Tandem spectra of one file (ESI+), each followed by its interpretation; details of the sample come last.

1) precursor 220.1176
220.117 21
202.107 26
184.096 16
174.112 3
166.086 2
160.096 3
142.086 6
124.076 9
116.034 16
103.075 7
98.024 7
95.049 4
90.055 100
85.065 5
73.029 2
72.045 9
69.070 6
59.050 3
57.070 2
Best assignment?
C9H17NO5, seen as [M+H]+. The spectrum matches pantothenic acid, CC(C)(CO)C(O)C(=O)NCCC(=O)O (MSI level 2). Eluted at 5.3 min.

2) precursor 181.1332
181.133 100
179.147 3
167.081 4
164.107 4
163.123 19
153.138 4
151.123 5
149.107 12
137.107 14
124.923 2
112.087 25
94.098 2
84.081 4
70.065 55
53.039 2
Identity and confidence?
The ion is C10H17N2O+. Estimated probability 0.99. Eluted at 5.3 min.

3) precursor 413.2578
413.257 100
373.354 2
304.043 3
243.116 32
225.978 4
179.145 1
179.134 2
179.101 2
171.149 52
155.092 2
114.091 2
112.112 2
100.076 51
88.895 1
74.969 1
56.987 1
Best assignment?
Best formula C28H32N2O as [M+H]+; not identified further. Eluted at 5.3 min.

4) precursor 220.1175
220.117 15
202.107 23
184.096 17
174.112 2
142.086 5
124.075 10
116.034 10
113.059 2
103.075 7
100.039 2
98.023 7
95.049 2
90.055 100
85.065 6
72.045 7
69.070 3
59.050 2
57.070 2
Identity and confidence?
Level 2: pantothenic acid | C9H17NO5 | [M+H]+ | CC(C)(CO)C(O)C(=O)NCCC(=O)O Isomers are not excluded. Eluted at 5.3 min.

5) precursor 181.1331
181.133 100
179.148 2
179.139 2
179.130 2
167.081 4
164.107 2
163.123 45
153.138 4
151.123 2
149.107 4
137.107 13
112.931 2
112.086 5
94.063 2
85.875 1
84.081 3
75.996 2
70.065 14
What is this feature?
The ion is C10H17N2O+. Estimated probability 0.99. Eluted at 5.3 min.

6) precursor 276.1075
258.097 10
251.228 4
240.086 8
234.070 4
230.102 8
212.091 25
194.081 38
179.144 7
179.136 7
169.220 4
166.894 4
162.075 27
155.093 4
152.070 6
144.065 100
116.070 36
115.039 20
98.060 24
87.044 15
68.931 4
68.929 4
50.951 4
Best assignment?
The ion is C11H18NO7+. Class: Carboxylic acids and derivatives. Estimated probability 1.00. Eluted at 5.3 min.

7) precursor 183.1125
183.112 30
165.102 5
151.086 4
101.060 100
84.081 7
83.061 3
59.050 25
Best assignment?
The ion is C9H15N2O2+. Estimated probability 0.97. Eluted at 5.3 min.

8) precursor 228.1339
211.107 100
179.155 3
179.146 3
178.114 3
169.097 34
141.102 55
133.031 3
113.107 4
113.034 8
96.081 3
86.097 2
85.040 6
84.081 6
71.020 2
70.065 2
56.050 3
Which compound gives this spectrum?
Likely formula C10H17N3O3 ([M+H]+, ion C10H18N3O3+). Class: Carboxylic acids and derivatives. Estimated probability 0.89. Eluted at 5.3 min.
Ranked candidates for C10H17N3O3 [M+H]+: Cordycedipeptide A, CCC(C)C1NC(=O)C(CC(N)=O)NC1=O (0.39) | CC(C)CC1NC(=O)C(CC(N)=O)NC1=O (0.20) | not listed (0.41)

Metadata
Method: positive ionization, MS/MS, C18 HPLC-HRMS
Run type: pooled QC
Data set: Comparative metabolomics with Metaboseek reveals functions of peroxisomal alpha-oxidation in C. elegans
Keywords: metabolomics, C. elegans, alpha-oxidation, beta-oxidation, peroxisome, comparative
